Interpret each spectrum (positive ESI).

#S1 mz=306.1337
mz 70.0677 intensity 6
mz 121.0667 intensity 5
mz 135.0449 intensity 7 (C8H7O2+)
mz 145.0658 intensity 5 (C10H9O+)
mz 147.0440 intensity 28 (C9H7O2+)
mz 148.0523 intensity 3
mz 149.0603 intensity 6 (C9H9O2+)
mz 159.0423 intensity 4
mz 163.0713 intensity 6
mz 173.0596 intensity 24 (C11H9O2+)
mz 177.0549 intensity 13 (C10H9O3+)
mz 191.0688 intensity 8
mz 201.0547 intensity 9 (C12H9O3+)
mz 219.0655 intensity 100 (C12H11O4+)
mz 220.0671 intensity 8
Annotation: The ion is C16H20NO5+. Confidence 1.00. RT 1.3 min.

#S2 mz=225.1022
mz 154.0658 intensity 5 (C11H8N+)
mz 155.0712 intensity 5
mz 168.0679 intensity 5
mz 181.0761 intensity 22 (C12H9N2+)
mz 182.0844 intensity 100 (C12H10N2+•)
mz 183.0886 intensity 8
mz 214.0734 intensity 22
mz 225.1037 intensity 54 (C14H13N2O+ precursor)
Annotation: The ion is C14H13N2O+. Confidence 1.00. RT 3.3 min.

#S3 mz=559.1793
mz 135.0446 intensity 4 (C8H7O2+)
mz 175.0392 intensity 4 (C10H7O3+)
mz 397.1263 intensity 17 (C20H22NaO7+)
mz 398.1238 intensity 5 (C18H22O10+•)
mz 557.1970 intensity 4
mz 559.1802 intensity 100 (C26H32NaO12+ precursor)
Annotation: The ion is C26H32NaO12+. Confidence 0.98. RT 3.5 min.
Chance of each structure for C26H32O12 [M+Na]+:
- 0.05 CC(C)(O)CCc1c(OC2OC(CO)C(O)C(O)C2O)cc(O)c2c1OC(c1ccc(O)cc1)C(O)C2=O
- 0.04 CC(C)(O)CCc1c(OC2OC(CO)C(O)C(O)C2O)cc2c(c1O)C(=O)C(O)C(c1ccc(O)cc1)O2
- 0.03 CC(C(O)c1ccc2c(c1)OCO2)C(C)C(O)c1cc2c(cc1OC1OC(CO)C(O)C(O)C1O)OCO2 (in silico)
- 0.88 other

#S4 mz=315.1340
mz 120.0806 intensity 5 (C8H10N+)
mz 167.0612 intensity 42 (C11H7N2+)
mz 168.0632 intensity 6
mz 169.0754 intensity 11
mz 185.0722 intensity 38 (C11H9N2O+)
mz 186.0725 intensity 4
mz 193.0760 intensity 5
mz 195.0572 intensity 7 (C12H7N2O+)
mz 206.0816 intensity 4
mz 207.0922 intensity 7 (C14H11N2+)
mz 211.0872 intensity 70 (C13H11N2O+)
mz 212.0917 intensity 8
mz 213.0630 intensity 6
mz 213.0899 intensity 5
mz 219.0901 intensity 8
mz 222.0806 intensity 7
mz 223.0815 intensity 4
mz 225.0999 intensity 6
mz 235.0883 intensity 25 (C15H11N2O+)
mz 236.0946 intensity 10
mz 237.1028 intensity 11 (C15H13N2O+)
mz 239.0808 intensity 22
mz 240.0862 intensity 4
mz 247.0865 intensity 30
mz 248.0909 intensity 5
mz 253.0988 intensity 6 (C15H13N2O2+)
mz 265.0962 intensity 16
mz 283.1078 intensity 100 (C16H15N2O3+)
mz 284.1120 intensity 16
Annotation: Ion C17H19N2O4+, likely [M+H]+ of C17H18N2O4; structure open. Class: Harmala alkaloids. Confidence 0.94. RT 3.7 min.
Chance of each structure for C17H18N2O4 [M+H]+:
- 0.18 COC(CC(=O)c1nccc2c1[nH]c1ccccc12)C(O)CO (in silico)
- 0.82 other

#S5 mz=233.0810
mz 103.0554 intensity 7 (C8H7+)
mz 115.0545 intensity 66 (C9H7+)
mz 116.0605 intensity 6
mz 117.0699 intensity 7 (C9H9+)
mz 128.0621 intensity 22 (C10H8+•)
mz 129.0699 intensity 40 (C10H9+)
mz 131.0490 intensity 7 (C9H7O+)
mz 135.0446 intensity 100 (C8H7O2+)
mz 136.0480 intensity 5
mz 137.0532 intensity 3
mz 143.0497 intensity 52 (C10H7O+)
mz 144.0553 intensity 4
mz 145.0663 intensity 8 (C10H9O+)
mz 146.0695 intensity 3
mz 155.0580 intensity 15
mz 156.0574 intensity 13 (C11H8O+•)
mz 157.0650 intensity 21 (C11H9O+)
mz 158.0682 intensity 4
mz 159.0445 intensity 5 (C10H7O2+)
mz 161.0607 intensity 3
mz 172.0526 intensity 3
mz 173.0591 intensity 76
mz 174.0644 intensity 7
mz 185.0601 intensity 60 (C12H9O2+)
mz 186.0670 intensity 26
mz 187.0750 intensity 13
mz 202.0608 intensity 4
Annotation: The ion is C13H13O4+. Confidence 1.00. RT 4.5 min.

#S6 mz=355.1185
mz 129.0687 intensity 9
mz 135.0454 intensity 11 (C8H7O2+)
mz 137.0234 intensity 16 (C7H5O3+)
mz 151.0392 intensity 58 (C8H7O3+)
mz 153.0537 intensity 11
mz 173.0599 intensity 8 (C11H9O2+)
mz 185.0276 intensity 5
mz 185.0604 intensity 100 (C12H9O2+)
mz 186.0674 intensity 22
mz 187.0734 intensity 6
mz 191.0826 intensity 7
mz 207.0829 intensity 8
mz 219.0815 intensity 15 (C16H11O+)
mz 222.0661 intensity 7
mz 223.0756 intensity 8 (C15H11O2+)
mz 225.0558 intensity 6 (C14H9O3+)
mz 235.0779 intensity 28
mz 236.0835 intensity 9
mz 237.0906 intensity 9
mz 247.0752 intensity 16
mz 249.0930 intensity 10 (C17H13O2+)
mz 253.0486 intensity 6
mz 262.0602 intensity 9
mz 263.0713 intensity 11 (C17H11O3+)
mz 264.0734 intensity 7
mz 265.0871 intensity 10 (C17H13O3+)
mz 275.0749 intensity 14
mz 277.0826 intensity 17
mz 278.0585 intensity 25 (C17H10O4+•)
mz 279.0594 intensity 6
mz 282.0510 intensity 11
mz 293.0815 intensity 25 (C18H13O4+)
mz 305.0826 intensity 27 (C19H13O4+)
mz 307.0603 intensity 8 (C18H11O5+)
mz 308.0730 intensity 5
mz 335.0896 intensity 15
Annotation: The ion is C20H19O6+. Confidence 0.99. RT 4.6 min.

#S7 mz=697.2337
mz 85.0307 intensity 6
mz 135.0448 intensity 100 (C8H7O2+)
mz 136.0476 intensity 7
mz 137.0265 intensity 4
mz 145.0512 intensity 10 (C6H9O4+)
mz 151.0390 intensity 20 (C8H7O3+)
mz 157.0635 intensity 4
mz 159.0439 intensity 5 (C10H7O2+)
mz 161.0597 intensity 3
mz 163.0588 intensity 5
mz 173.0598 intensity 49 (C11H9O2+)
mz 177.0551 intensity 9 (C10H9O3+)
mz 185.0603 intensity 37 (C12H9O2+)
mz 186.0666 intensity 13
mz 187.0753 intensity 18
mz 189.0578 intensity 7
mz 203.0706 intensity 83 (C12H11O3+)
mz 204.0726 intensity 9
mz 215.0705 intensity 26 (C13H11O3+)
mz 216.0759 intensity 6
mz 219.0644 intensity 5
mz 233.0809 intensity 55 (C13H13O4+)
mz 234.0850 intensity 7
mz 249.0762 intensity 9 (C13H13O5+)
mz 277.0854 intensity 5
mz 293.0793 intensity 10
mz 294.0788 intensity 5
mz 305.0813 intensity 12 (C19H13O4+)
mz 323.0920 intensity 21 (C19H15O5+)
mz 325.1069 intensity 6
mz 335.0910 intensity 27
mz 336.0946 intensity 5
mz 337.1068 intensity 5
mz 353.1024 intensity 29 (C20H17O6+)
mz 354.1058 intensity 10
mz 355.1176 intensity 6
Annotation: The ion is C32H41O17+. Confidence 0.98. RT 4.6 min.

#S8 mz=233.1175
mz 91.0554 intensity 64 (C7H7+ benzyl/tropylium)
mz 92.0579 intensity 5
mz 115.0545 intensity 40 (C9H7+)
mz 116.0611 intensity 7
mz 117.0708 intensity 100 (C9H9+)
mz 118.0755 intensity 10
mz 129.0710 intensity 12 (C10H9+)
mz 141.0704 intensity 6 (C11H9+)
mz 153.0676 intensity 9
mz 154.0739 intensity 7
mz 155.0853 intensity 54 (C12H11+)
mz 156.0912 intensity 6
mz 157.0666 intensity 6 (C11H9O+)
mz 157.1022 intensity 5 (C12H13+)
mz 159.0811 intensity 8 (C11H11O+)
mz 187.1104 intensity 18
Annotation: Putatively Dihydrokavain (C14H16O3, [M+H]+): COC1=CC(=O)OC(CCc2ccccc2)C1. RT 5.6 min.

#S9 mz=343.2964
mz 95.0871 intensity 4
mz 109.0987 intensity 2
mz 183.1758 intensity 11 (C12H23O+)
mz 240.2331 intensity 100 (C15H30NO+)
mz 241.2367 intensity 13
mz 242.2396 intensity 4
Annotation: Putatively Lauramidopropyl betaine (C19H38N2O3, [M+H]+): CCCCCCCCCCCC(=O)NCCC[N+](C)(C)CC(=O)[O-] Chain isomers are possible. RT 5.7 min.

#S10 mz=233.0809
mz 103.0556 intensity 3
mz 115.0546 intensity 85 (C9H7+)
mz 116.0584 intensity 7
mz 117.0700 intensity 13 (C9H9+)
mz 127.0535 intensity 5
mz 128.0610 intensity 5
mz 129.0696 intensity 8 (C10H9+)
mz 135.0445 intensity 2
mz 143.0492 intensity 77 (C10H7O+)
mz 144.0521 intensity 7
mz 145.0645 intensity 19
mz 155.0560 intensity 16
mz 156.0619 intensity 2
mz 157.0650 intensity 4
mz 172.0524 intensity 7
mz 173.0598 intensity 95 (C11H9O2+)
mz 174.0640 intensity 7
mz 185.0599 intensity 100 (C12H9O2+)
mz 186.0627 intensity 10
Annotation: The ion is C13H13O4+. Confidence 0.99. RT 6.3 min.

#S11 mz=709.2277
mz 135.0444 intensity 52 (C8H7O2+)
mz 136.0481 intensity 5
mz 143.0503 intensity 5 (C10H7O+)
mz 145.0650 intensity 9 (C10H9O+)
mz 151.0394 intensity 7 (C8H7O3+)
mz 157.0660 intensity 4
mz 159.0440 intensity 3
mz 161.0599 intensity 6 (C10H9O2+)
mz 173.0599 intensity 100 (C11H9O2+)
mz 174.0634 intensity 12
mz 175.0744 intensity 3
mz 185.0597 intensity 25 (C12H9O2+)
mz 186.0635 intensity 3
mz 187.0757 intensity 13 (C12H11O2+)
mz 203.0706 intensity 32 (C12H11O3+)
mz 204.0747 intensity 5
mz 215.0709 intensity 6 (C13H11O3+)
mz 233.0814 intensity 22 (C13H13O4+)
mz 234.0840 intensity 3
mz 261.0919 intensity 2
mz 266.0570 intensity 3
mz 267.0645 intensity 5
mz 277.0851 intensity 4
mz 289.0851 intensity 8
mz 307.0969 intensity 12 (C19H15O4+)
mz 308.0955 intensity 2
mz 319.0961 intensity 7
mz 337.1082 intensity 9 (C20H17O5+)
mz 338.1122 intensity 2
mz 353.2004 intensity 6
mz 371.2101 intensity 10
Annotation: The ion is C40H37O12+. Confidence 1.00. RT 6.3 min.
Chance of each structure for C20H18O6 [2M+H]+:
- 0.30 Sesamin, c1cc2c(cc1C1OCC3C(c4ccc5c(c4)OCO5)OCC13)OCO2
- 0.70 other

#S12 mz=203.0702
mz 105.0338 intensity 5 (C7H5O+)
mz 115.0546 intensity 28 (C9H7+)
mz 117.0714 intensity 3
mz 128.0638 intensity 5
mz 129.0708 intensity 8 (C10H9+)
mz 135.0443 intensity 100 (C8H7O2+)
mz 136.0481 intensity 11
mz 143.0486 intensity 7
mz 145.0615 intensity 4
mz 173.0609 intensity 3
mz 185.0604 intensity 8 (C12H9O2+)
Annotation: The ion is C12H11O3+. Confidence 0.99. RT 6.6 min.

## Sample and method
Source given for the study: food metagenome
Instrument: maXis
Study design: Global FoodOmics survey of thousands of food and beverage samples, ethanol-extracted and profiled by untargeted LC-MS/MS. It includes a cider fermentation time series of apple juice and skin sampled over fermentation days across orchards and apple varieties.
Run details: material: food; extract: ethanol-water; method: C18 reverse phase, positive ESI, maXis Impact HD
Study: GFOP - Food - Plate1-26;28
MassIVE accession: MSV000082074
